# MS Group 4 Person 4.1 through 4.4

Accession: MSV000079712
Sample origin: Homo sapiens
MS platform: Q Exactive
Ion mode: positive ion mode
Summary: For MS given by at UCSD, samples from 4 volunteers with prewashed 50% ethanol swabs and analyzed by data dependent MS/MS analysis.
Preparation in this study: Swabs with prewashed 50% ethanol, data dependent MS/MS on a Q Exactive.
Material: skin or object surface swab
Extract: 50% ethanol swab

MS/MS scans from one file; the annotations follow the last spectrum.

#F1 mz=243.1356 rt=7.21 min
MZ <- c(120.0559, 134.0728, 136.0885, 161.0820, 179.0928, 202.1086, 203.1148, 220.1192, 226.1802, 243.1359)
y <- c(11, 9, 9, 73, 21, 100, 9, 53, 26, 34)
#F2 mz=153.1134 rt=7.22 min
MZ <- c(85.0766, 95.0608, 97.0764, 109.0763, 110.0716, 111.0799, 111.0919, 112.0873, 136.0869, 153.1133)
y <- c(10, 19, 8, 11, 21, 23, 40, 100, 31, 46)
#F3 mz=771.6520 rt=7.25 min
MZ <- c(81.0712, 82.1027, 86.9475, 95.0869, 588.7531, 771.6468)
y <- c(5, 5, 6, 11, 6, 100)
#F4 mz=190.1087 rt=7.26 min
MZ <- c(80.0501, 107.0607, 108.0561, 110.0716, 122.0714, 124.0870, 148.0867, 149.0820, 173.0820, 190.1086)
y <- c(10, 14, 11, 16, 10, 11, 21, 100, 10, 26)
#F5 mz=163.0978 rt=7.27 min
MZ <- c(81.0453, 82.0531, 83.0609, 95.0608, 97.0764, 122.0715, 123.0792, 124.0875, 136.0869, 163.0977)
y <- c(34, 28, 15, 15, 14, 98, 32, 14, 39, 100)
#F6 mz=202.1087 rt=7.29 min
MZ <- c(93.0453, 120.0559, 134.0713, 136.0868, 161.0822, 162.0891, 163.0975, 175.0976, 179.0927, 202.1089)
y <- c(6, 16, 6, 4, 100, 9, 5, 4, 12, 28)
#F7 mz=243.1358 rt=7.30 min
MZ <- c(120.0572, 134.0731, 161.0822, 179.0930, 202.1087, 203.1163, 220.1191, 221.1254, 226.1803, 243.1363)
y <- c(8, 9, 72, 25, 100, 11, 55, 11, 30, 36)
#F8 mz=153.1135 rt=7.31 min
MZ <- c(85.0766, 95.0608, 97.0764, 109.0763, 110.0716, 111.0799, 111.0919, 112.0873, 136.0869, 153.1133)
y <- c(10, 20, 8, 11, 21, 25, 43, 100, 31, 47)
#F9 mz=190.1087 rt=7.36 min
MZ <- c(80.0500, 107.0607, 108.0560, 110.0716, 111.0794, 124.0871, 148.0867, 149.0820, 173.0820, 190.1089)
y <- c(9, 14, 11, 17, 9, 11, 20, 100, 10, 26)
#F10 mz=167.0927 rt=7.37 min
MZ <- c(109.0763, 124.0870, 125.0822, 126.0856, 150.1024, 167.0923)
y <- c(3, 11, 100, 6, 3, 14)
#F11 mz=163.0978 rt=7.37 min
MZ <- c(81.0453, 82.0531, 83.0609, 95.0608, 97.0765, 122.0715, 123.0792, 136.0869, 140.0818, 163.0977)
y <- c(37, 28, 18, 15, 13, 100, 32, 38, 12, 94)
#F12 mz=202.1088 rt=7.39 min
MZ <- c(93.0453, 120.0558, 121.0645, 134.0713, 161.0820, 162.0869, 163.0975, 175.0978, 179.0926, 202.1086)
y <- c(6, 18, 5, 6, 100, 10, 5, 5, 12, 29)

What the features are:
F1 (243.1356): Composition C12H15N6+; not identified further. Another ion of the same compound would help confirm this.
Annotated peaks: 120.0559: C6H6N3+; 161.0820: C8H9N4+ (C4H6N2 lost); 202.1086: C10H12N5+ (C2H3N lost); 243.1359: C12H15N6+ precursor
F2 (153.1134): Composition C7H13N4+; not identified further.
Annotated peaks: 85.0766: C4H9N2+ (C3H4N2 lost); 95.0608: C5H7N2+ (C2H6N2 lost); 97.0764: C5H9N2+ (C2H4N2 lost); 109.0763: C6H9N2+ (CH4N2 lost); 110.0716: C5H8N3+ (C2H5N lost); 111.0919: C6H11N2+ (CH2N2 lost); 112.0873: C5H10N3+ (C2H3N lost); 136.0869: C7H10N3+ (NH3 lost); 153.1133: C7H13N4+ precursor
F3 (771.6520): Unassigned.
F4 (190.1087): Composition C9H12N5+; not identified further.
Annotated peaks: 80.0501: C5H6N+; 107.0607: C6H7N2+ (C3H5N3 lost); 108.0561: C5H6N3+ (C4H6N2 lost); 110.0716: C5H8N3+ (C4H4N2 lost); 122.0714: C6H8N3+ (C3H4N2 lost); 124.0870: C6H10N3+ (C3H2N2 lost); 148.0867: C8H10N3+ (CH2N2 lost); 149.0820: C7H9N4+ (C2H3N lost); 173.0820: C9H9N4+ (NH3 lost); 190.1086: C9H12N5+ precursor
F5 (163.0978): Composition C8H11N4+; not identified further.
Annotated peaks: 81.0453: C4H5N2+ (C4H6N2 lost); 83.0609: C4H7N2+ (C4H4N2 lost); 95.0608: C5H7N2+ (C3H4N2 lost); 97.0764: C5H9N2+ (C3H2N2 lost); 122.0715: C6H8N3+ (C2H3N lost); 123.0792: C6H9N3+•; 124.0875: C6H10N3+ (C2HN lost); 136.0869: C7H10N3+ (HCN lost); 163.0977: C8H11N4+ precursor
F6 (202.1087): Composition C10H12N5+; not identified further.
Annotated peaks: 93.0453: C5H5N2+; 120.0559: C6H6N3+ (C4H6N2 lost); 134.0713: C7H8N3+ (C3H4N2 lost); 136.0868: C7H10N3+ (C3H2N2 lost); 161.0822: C8H9N4+ (C2H3N lost); 163.0975: C8H11N4+ (C2HN lost); 175.0976: C9H11N4+ (HCN lost); 202.1089: C10H12N5+ precursor
F7 (243.1358): Composition C12H15N6+; not identified further. Another ion of the same compound would help confirm this.
Annotated peaks: 161.0822: C8H9N4+ (C4H6N2 lost); 202.1087: C10H12N5+ (C2H3N lost); 203.1163: C10H13N5+•; 243.1363: C12H15N6+ precursor
F8 (153.1135): Composition C7H13N4+; not identified further.
Annotated peaks: 85.0766: C4H9N2+ (C3H4N2 lost); 95.0608: C5H7N2+ (C2H6N2 lost); 97.0764: C5H9N2+ (C2H4N2 lost); 109.0763: C6H9N2+ (CH4N2 lost); 110.0716: C5H8N3+ (C2H5N lost); 111.0919: C6H11N2+ (CH2N2 lost); 112.0873: C5H10N3+ (C2H3N lost); 136.0869: C7H10N3+ (NH3 lost); 153.1133: C7H13N4+ precursor
F9 (190.1087): Composition C9H12N5+; not identified further.
Annotated peaks: 80.0500: C5H6N+; 107.0607: C6H7N2+ (C3H5N3 lost); 108.0560: C5H6N3+ (C4H6N2 lost); 110.0716: C5H8N3+ (C4H4N2 lost); 124.0871: C6H10N3+ (C3H2N2 lost); 148.0867: C8H10N3+ (CH2N2 lost); 149.0820: C7H9N4+ (C2H3N lost); 173.0820: C9H9N4+ (NH3 lost); 190.1089: C9H12N5+ precursor
F10 (167.0927): Likely formula C7H10N4O ([M+H]+, ion C7H11N4O+). Likely class: Organonitrogen compounds.
Structure candidates for C7H10N4O [M+H]+, most likely first: CC(=O)Nc1nc(C)nc(C)n1 (in silico), p=0.06; CC(=O)Nc1nnc(C)c(C)n1 (in silico), p=0.05; N-[6-(methylamino)pyrimidin-4-yl]acetamide, CNc1cc(NC(C)=O)ncn1, p=0.04; not listed, p=0.85
Annotated peaks: 124.0870: C6H10N3+ (HNCO lost); 125.0822: C5H9N4+ (C2H2O lost); 167.0923: C7H11N4O+ precursor
F11 (163.0978): Composition C8H11N4+; not identified further.
Annotated peaks: 81.0453: C4H5N2+ (C4H6N2 lost); 83.0609: C4H7N2+ (C4H4N2 lost); 95.0608: C5H7N2+ (C3H4N2 lost); 97.0765: C5H9N2+ (C3H2N2 lost); 122.0715: C6H8N3+ (C2H3N lost); 123.0792: C6H9N3+•; 136.0869: C7H10N3+ (HCN lost); 163.0977: C8H11N4+ precursor
F12 (202.1088): Composition C10H12N5+; not identified further.
Annotated peaks: 93.0453: C5H5N2+; 120.0558: C6H6N3+ (C4H6N2 lost); 134.0713: C7H8N3+ (C3H4N2 lost); 161.0820: C8H9N4+ (C2H3N lost); 163.0975: C8H11N4+ (C2HN lost); 175.0978: C9H11N4+ (HCN lost); 202.1086: C10H12N5+ precursor
